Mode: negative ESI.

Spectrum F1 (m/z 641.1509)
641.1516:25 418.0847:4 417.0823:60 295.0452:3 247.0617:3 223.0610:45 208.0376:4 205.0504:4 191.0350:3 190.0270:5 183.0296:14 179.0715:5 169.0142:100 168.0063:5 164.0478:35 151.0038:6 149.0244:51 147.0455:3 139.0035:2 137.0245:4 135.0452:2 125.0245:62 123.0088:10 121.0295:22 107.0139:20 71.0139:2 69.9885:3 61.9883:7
Best ion formula, uncertain: C31H29O15-. Energy setting: 27.5.
Fragment ions: 121.0295 C7H5O2-; 125.0245 C6H5O3-; 137.0245 C7H5O3-; 149.0244 C8H5O3-; 164.0478 C9H8O3-•; 169.0142 C7H5O5-; 179.0715 C10H11O3-; 183.0296 C8H7O5-; 205.0504 C11H9O4-; 223.0610 C11H11O5-; 417.0823 C20H17O10-; 641.1516 C31H29O15- precursor

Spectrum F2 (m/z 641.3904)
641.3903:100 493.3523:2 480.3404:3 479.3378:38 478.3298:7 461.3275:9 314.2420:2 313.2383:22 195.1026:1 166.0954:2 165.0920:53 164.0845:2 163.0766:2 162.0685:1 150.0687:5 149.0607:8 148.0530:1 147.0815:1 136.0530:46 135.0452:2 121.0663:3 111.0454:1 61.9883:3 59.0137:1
C34H57O11-; most likely C34H58O11 as [M-H]-. No structure assigned. Energy setting: 27.5.
Fragment ions: 121.0663 C8H9O-; 136.0530 C8H8O2-•; 149.0607 C9H9O2-; 150.0687 C9H10O2-•; 163.0766 C10H11O2-; 165.0920 C10H13O2-; 313.2383 C18H33O4-; 461.3275 C28H45O5- loss of C6H12O6; 478.3298 C28H46O6-•; 479.3378 C28H47O6- loss of C6H10O5; 641.3903 C34H57O11- precursor

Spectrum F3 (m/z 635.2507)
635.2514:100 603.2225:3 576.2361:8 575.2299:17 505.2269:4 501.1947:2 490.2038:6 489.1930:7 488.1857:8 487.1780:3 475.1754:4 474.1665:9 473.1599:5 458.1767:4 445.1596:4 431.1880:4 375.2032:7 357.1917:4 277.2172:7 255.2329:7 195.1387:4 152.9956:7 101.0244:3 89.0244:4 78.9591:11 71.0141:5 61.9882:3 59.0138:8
The ion is C36H35N4O7-. Class: Tetrapyrroles and derivatives. Energy setting: 27.5.
Fragment ions: 59.0138 C2H3O2-; 71.0141 C3H3O2-; 89.0244 C3H5O3-; 101.0244 C4H5O3-; 195.1387 C12H19O2-; 445.1596 C34H21O- loss of C2H14N4O6; 458.1767 C31H24NO3- loss of C5H11N3O4; 474.1665 C26H24N3O6- loss of C10H11NO; 490.2038 C32H28NO4- loss of C4H7N3O3; 501.1947 C31H25N4O3- loss of C5H10O4; 575.2299 C34H31N4O5- loss of C2H4O2; 635.2514 C36H35N4O7- precursor

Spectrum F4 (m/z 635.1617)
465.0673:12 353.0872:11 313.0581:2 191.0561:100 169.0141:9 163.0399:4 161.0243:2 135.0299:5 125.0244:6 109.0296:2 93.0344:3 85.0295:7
C29H31O16-; most likely C29H32O16 as [M-H]-. No structure assigned. Energy setting: 27.5.
Fragment ions: 85.0295 C4H5O2-; 125.0244 C6H5O3-; 135.0299 C4H7O5-; 163.0399 C9H7O3-; 169.0141 C7H5O5-; 191.0561 C7H11O6-; 353.0872 C16H17O9-; 465.0673 C20H17O13- loss of C9H14O3

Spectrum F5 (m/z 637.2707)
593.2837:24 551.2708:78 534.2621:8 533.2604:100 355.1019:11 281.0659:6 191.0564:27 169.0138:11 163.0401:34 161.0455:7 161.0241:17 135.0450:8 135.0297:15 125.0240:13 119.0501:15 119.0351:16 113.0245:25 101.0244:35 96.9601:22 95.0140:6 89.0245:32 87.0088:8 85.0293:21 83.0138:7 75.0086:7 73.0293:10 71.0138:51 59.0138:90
The ion is C28H45O16-. Energy setting: 27.5.
Fragment ions: 59.0138 C2H3O2-; 71.0138 C3H3O2-; 73.0293 C3H5O2-; 75.0086 C2H3O3-; 83.0138 C4H3O2-; 85.0293 C4H5O2-; 87.0088 C3H3O3-; 89.0245 C3H5O3-; 95.0140 C5H3O2-; 101.0244 C4H5O3-; 113.0245 C5H5O3-; 119.0351 C4H7O4-; 119.0501 C8H7O-; 125.0240 C6H5O3-; 135.0297 C4H7O5-; 135.0450 C8H7O2-; 161.0241 C9H5O3-; 161.0455 C6H9O5-; 163.0401 C9H7O3-; 169.0138 C7H5O5-; 191.0564 C7H11O6-; 533.2604 C25H41O12- loss of C3H4O4; 551.2708 C25H43O13- loss of C3H2O3; 593.2837 C27H45O14- loss of CO2

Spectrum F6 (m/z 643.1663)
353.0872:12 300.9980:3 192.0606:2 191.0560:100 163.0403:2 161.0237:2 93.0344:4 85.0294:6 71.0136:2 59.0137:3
C31H31O15-; most likely C31H32O15 as [M-H]-. No structure assigned. Energy setting: 27.5.
Fragment ions: 85.0294 C4H5O2-; 191.0560 C7H11O6-

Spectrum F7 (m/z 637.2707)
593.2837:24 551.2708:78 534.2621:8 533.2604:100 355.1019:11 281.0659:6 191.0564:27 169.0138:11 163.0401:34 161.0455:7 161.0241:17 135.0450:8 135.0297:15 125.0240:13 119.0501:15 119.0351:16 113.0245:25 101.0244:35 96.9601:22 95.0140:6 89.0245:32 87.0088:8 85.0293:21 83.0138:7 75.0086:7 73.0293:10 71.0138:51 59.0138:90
The ion is C28H45O16-. Energy setting: 27.5.
Fragment ions: 59.0138 C2H3O2-; 71.0138 C3H3O2-; 73.0293 C3H5O2-; 75.0086 C2H3O3-; 83.0138 C4H3O2-; 85.0293 C4H5O2-; 87.0088 C3H3O3-; 89.0245 C3H5O3-; 95.0140 C5H3O2-; 101.0244 C4H5O3-; 113.0245 C5H5O3-; 119.0351 C4H7O4-; 119.0501 C8H7O-; 125.0240 C6H5O3-; 135.0297 C4H7O5-; 135.0450 C8H7O2-; 161.0241 C9H5O3-; 161.0455 C6H9O5-; 163.0401 C9H7O3-; 169.0138 C7H5O5-; 191.0564 C7H11O6-; 533.2604 C25H41O12- loss of C3H4O4; 551.2708 C25H43O13- loss of C3H2O3; 593.2837 C27H45O14- loss of CO2

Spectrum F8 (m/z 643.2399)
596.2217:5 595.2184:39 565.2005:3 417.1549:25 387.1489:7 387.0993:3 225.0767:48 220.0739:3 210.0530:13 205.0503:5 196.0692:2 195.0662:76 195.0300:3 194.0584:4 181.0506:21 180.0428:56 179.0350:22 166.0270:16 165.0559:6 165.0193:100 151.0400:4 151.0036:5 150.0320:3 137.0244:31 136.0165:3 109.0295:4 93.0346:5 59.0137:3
The ion is C33H39O13-. Energy setting: 27.5.
Fragment ions: 93.0346 C6H5O-; 109.0295 C6H5O2-; 137.0244 C7H5O3-; 165.0193 C8H5O4-; 165.0559 C9H9O3-; 166.0270 C8H6O4-•; 179.0350 C9H7O4-; 180.0428 C9H8O4-•; 181.0506 C9H9O4-; 195.0662 C10H11O4-; 205.0503 C11H9O4-; 210.0530 C10H10O5-•; 225.0767 C11H13O5-; 417.1549 C22H25O8-; 595.2184 C32H35O11- loss of CH4O2

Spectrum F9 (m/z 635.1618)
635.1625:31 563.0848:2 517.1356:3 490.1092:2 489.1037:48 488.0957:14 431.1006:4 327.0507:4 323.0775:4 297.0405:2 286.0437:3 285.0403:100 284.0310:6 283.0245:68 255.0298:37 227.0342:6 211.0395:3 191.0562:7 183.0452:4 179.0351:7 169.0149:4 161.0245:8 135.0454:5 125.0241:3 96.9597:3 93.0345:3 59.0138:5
Level 3: related to the [M-H]- ion of Kaempferitrin, CC1OC(Oc2cc(O)c3c(=O)c(OC4OC(C)C(O)C(O)C4O)c(-c4ccc(O)cc4)oc3c2)C(O)C(O)C1O, with +C2H2O2 (+58.0055 Da). 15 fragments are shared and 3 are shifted. So [M-H]- of C29H32O16. The formula is firmer than the structure. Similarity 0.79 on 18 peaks. Energy setting: 27.5.
Fragment ions: 93.0345 C6H5O-; 161.0245 C9H5O3-; 183.0452 C12H7O2-; 211.0395 C13H7O3-; 285.0403 C15H9O6-; 297.0405 C16H9O6-; 431.1006 C21H19O10-; 488.0957 C23H20O12-•; 489.1037 C23H21O12- loss of C6H10O4; 635.1625 C29H31O16- precursor

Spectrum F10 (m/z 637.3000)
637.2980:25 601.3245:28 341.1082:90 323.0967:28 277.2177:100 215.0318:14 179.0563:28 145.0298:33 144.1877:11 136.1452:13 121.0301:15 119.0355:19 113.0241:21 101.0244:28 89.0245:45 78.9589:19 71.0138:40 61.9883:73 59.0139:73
The ion is C30H50ClO12-. Energy setting: 27.5.
Fragment ions: 59.0139 C2H3O2-; 71.0138 C3H3O2-; 78.9589 CClO2-; 89.0245 C3H5O3-; 101.0244 C4H5O3-; 113.0241 C5H5O3-; 119.0355 C4H7O4-; 121.0301 C7H5O2-; 145.0298 C9H5O2-; 179.0563 C6H11O6-; 277.2177 C18H29O2-; 601.3245 C30H49O12- loss of HCl; 637.2980 C30H50ClO12- precursor

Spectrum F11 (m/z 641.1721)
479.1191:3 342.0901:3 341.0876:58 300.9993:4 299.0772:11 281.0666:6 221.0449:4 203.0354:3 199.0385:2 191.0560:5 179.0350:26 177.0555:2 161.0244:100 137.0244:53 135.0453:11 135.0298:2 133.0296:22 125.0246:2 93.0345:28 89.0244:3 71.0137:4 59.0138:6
C28H33O17-; most likely C28H34O17 as [M-H]-. No structure assigned. Energy setting: 27.5.
Fragment ions: 59.0138 C2H3O2-; 71.0137 C3H3O2-; 93.0345 C6H5O-; 133.0296 C8H5O2-; 135.0453 C8H7O2-; 137.0244 C7H5O3-; 161.0244 C9H5O3-; 179.0350 C9H7O4-; 191.0560 C7H11O6-; 281.0666 C13H13O7-; 299.0772 C13H15O8-; 341.0876 C15H17O9-

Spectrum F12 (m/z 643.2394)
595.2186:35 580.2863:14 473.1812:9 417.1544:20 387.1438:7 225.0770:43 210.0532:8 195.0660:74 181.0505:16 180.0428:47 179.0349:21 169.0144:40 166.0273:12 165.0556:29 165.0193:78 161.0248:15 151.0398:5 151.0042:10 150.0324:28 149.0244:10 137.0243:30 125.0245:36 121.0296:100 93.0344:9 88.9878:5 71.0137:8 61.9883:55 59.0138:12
The ion is C33H39O13-. Class: Furanoid lignans. Energy setting: 27.5.
Fragment ions: 59.0138 C2H3O2-; 71.0137 C3H3O2-; 88.9878 C2HO4-; 93.0344 C6H5O-; 121.0296 C7H5O2-; 125.0245 C6H5O3-; 137.0243 C7H5O3-; 149.0244 C8H5O3-; 150.0324 C8H6O3-•; 151.0398 C8H7O3-; 161.0248 C9H5O3-; 165.0193 C8H5O4-; 165.0556 C9H9O3-; 166.0273 C8H6O4-•; 169.0144 C7H5O5-; 179.0349 C9H7O4-; 180.0428 C9H8O4-•; 181.0505 C9H9O4-; 195.0660 C10H11O4-; 225.0770 C11H13O5-; 473.1812 C25H29O9- loss of C8H10O4; 595.2186 C32H35O11- loss of CH4O2

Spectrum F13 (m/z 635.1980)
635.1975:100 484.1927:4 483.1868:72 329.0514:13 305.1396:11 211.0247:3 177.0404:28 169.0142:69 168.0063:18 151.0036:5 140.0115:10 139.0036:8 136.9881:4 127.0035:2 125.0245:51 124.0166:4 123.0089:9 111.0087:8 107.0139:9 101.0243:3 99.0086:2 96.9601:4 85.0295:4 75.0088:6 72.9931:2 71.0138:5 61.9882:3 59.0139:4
C30H35O15-; most likely C30H36O15 as [M-H]-. No structure assigned. Energy setting: 27.5.
Structure candidates for C30H36O15 [M-H]-, most likely first: CC(C)(O)C1CC=C(COC2OC(COC(=O)c3cc(O)c(O)c(O)c3)C(OC(=O)c3cc(O)c(O)c(O)c3)C(O)C2O)CC1, p=0.11; other, p=0.89
Fragment ions: 59.0139 C2H3O2-; 71.0138 C3H3O2-; 75.0088 C2H3O3-; 85.0295 C4H5O2-; 101.0243 C4H5O3-; 111.0087 C5H3O3-; 125.0245 C6H5O3-; 140.0115 C6H4O4-•; 168.0063 C7H4O5-•; 169.0142 C7H5O5-; 177.0404 C6H9O6-; 211.0247 C9H7O6-; 305.1396 C17H21O5-; 329.0514 C13H13O10-; 483.1868 C23H31O11- loss of C7H4O4; 635.1975 C30H35O15- precursor

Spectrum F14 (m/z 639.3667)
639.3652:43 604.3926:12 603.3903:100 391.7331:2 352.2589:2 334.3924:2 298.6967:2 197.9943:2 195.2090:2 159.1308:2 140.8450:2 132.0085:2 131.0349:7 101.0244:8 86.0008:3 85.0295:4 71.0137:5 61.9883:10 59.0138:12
C35H56ClO8-; most likely C35H56O8 as [M+Cl]-. No structure assigned. Energy setting: 27.5.
Structure candidates for C35H56O8 [M+Cl]-, most likely first: Cauloside A, CC1(C)CCC2(C(=O)O)CCC3(C)C(=CCC4C5(C)CCC(OC6OCC(O)C(O)C6O)C(C)(CO)C5CCC43C)C2C1, p=0.12; other, p=0.88
Fragment ions: 59.0138 C2H3O2-; 71.0137 C3H3O2-; 101.0244 C4H5O3-; 131.0349 C5H7O4-; 603.3903 C35H55O8- loss of HCl; 639.3652 C35H56ClO8- precursor

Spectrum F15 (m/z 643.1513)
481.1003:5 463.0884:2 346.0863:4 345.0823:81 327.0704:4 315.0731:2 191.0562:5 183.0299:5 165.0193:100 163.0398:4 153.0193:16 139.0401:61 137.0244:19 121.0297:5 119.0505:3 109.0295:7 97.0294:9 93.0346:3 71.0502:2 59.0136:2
C27H31O18-; most likely C27H32O18 as [M-H]-. No structure assigned. Energy setting: 27.5.
Fragment ions: 97.0294 C5H5O2-; 109.0295 C6H5O2-; 121.0297 C7H5O2-; 137.0244 C7H5O3-; 139.0401 C7H7O3-; 153.0193 C7H5O4-; 165.0193 C8H5O4-; 183.0299 C8H7O5-; 191.0562 C7H11O6-; 345.0823 C14H17O10-; 481.1003 C21H21O13- loss of C6H10O5

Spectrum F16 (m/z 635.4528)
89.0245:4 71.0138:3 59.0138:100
Formula only (level 4): C37H64O8, [M-H]-. Energy setting: 27.5.
Fragment ions: 59.0138 C2H3O2-; 89.0245 C3H5O3-

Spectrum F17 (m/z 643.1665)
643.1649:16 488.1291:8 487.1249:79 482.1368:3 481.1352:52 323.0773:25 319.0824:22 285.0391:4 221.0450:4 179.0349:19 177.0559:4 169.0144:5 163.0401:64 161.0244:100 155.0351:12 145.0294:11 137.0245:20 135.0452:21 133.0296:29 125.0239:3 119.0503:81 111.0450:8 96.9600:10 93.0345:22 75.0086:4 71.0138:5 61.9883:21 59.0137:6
The ion is C31H31O15-. Energy setting: 27.5.
Fragment ions: 59.0137 C2H3O2-; 71.0138 C3H3O2-; 93.0345 C6H5O-; 111.0450 C6H7O2-; 119.0503 C8H7O-; 133.0296 C8H5O2-; 135.0452 C8H7O2-; 137.0245 C7H5O3-; 145.0294 C9H5O2-; 155.0351 C7H7O4-; 161.0244 C9H5O3-; 163.0401 C9H7O3-; 169.0144 C7H5O5-; 179.0349 C9H7O4-; 221.0450 C11H9O5-; 319.0824 C16H15O7-; 323.0773 C15H15O8-; 481.1352 C22H25O12- loss of C9H6O3; 487.1249 C24H23O11- loss of C7H8O4; 643.1649 C31H31O15- precursor

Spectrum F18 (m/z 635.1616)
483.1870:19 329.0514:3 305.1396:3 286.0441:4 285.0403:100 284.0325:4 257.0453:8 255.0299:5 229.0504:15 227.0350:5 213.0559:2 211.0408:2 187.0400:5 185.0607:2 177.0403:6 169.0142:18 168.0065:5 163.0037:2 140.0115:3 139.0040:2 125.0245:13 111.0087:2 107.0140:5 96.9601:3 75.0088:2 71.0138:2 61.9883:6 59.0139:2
C29H31O16-; most likely C29H32O16 as [M-H]-. No structure assigned. Energy setting: 27.5.
Fragment ions: 125.0245 C6H5O3-; 169.0142 C7H5O5-; 177.0403 C6H9O6-; 187.0400 C11H7O3-; 227.0350 C13H7O4-; 229.0504 C13H9O4-; 257.0453 C14H9O5-; 285.0403 C15H9O6-

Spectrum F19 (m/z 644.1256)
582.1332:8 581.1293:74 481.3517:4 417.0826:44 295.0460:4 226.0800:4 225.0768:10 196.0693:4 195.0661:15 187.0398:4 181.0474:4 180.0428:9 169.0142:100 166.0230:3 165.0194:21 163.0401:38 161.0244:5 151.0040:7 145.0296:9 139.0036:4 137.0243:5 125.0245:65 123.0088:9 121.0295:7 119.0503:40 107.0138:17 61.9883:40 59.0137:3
Best ion formula, uncertain: C29H26NO16-. Energy setting: 27.5.
Fragment ions: 119.0503 C8H7O-; 121.0295 C7H5O2-; 125.0245 C6H5O3-; 137.0243 C7H5O3-; 145.0296 C9H5O2-; 161.0244 C9H5O3-; 163.0401 C9H7O3-; 165.0194 C8H5O4-; 169.0142 C7H5O5-; 187.0398 C11H7O3-; 195.0661 C10H11O4-; 225.0768 C11H13O5-; 417.0826 C20H17O10-

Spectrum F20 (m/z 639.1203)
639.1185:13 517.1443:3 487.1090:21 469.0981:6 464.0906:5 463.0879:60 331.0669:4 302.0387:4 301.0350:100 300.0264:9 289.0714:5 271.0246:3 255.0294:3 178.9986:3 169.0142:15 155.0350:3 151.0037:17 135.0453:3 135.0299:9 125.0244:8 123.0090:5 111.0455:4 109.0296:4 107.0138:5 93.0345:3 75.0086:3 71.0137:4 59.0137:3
C27H27O18-; most likely C27H28O18 as [M-H]-. No structure assigned. Energy setting: 27.5.
Structure candidates for C27H28O18 [M-H]-, most likely first: O=C(O)C1OC(Oc2cc(-c3oc4cc(OC5OC(CO)C(O)C(O)C5O)cc(O)c4c(=O)c3O)ccc2O)C(O)C(O)C1O, p=0.13; other, p=0.87
Fragment ions: 71.0137 C3H3O2-; 109.0296 C6H5O2-; 125.0244 C6H5O3-; 135.0299 C4H7O5-; 169.0142 C7H5O5-; 289.0714 C15H13O6-; 301.0350 C15H9O7-; 463.0879 C21H19O12- loss of C6H8O6; 469.0981 C20H21O13- loss of C7H6O5; 487.1090 C20H23O14- loss of C7H4O4; 639.1185 C27H27O18- precursor

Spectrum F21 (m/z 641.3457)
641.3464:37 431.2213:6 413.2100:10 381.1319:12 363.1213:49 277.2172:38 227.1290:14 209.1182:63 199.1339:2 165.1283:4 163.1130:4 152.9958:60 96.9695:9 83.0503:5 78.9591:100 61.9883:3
The ion is C33H54O10P-. Energy setting: 27.5.
Fragment ions: 78.9591 O3P-; 83.0503 C5H7O-; 96.9695 H2O4P-; 152.9958 C3H6O5P-; 209.1182 C12H17O3-; 227.1290 C12H19O4-; 277.2172 C18H29O2-; 363.1213 C15H24O8P-; 381.1319 C15H26O9P-; 413.2100 C21H34O6P-; 431.2213 C21H36O7P-; 641.3464 C33H54O10P- precursor

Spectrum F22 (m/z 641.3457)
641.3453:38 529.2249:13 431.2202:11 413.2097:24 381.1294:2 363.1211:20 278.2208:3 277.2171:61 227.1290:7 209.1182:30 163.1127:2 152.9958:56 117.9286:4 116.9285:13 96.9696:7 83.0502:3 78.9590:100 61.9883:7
C33H54O10P-; most likely C33H55O10P as [M-H]-. No structure assigned. Energy setting: 27.5.
Fragment ions: 78.9590 O3P-; 96.9696 H2O4P-; 152.9958 C3H6O5P-; 209.1182 C12H17O3-; 227.1290 C12H19O4-; 277.2171 C18H29O2-; 363.1211 C15H24O8P-; 413.2097 C21H34O6P-; 431.2202 C21H36O7P-; 641.3453 C33H54O10P- precursor

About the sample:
Species named by the depositors: Rosa multiflora
Instrument: Q Exactive
Data set: Reference metabolome of Rosa multiflora, several tissues, redundant spectra removed
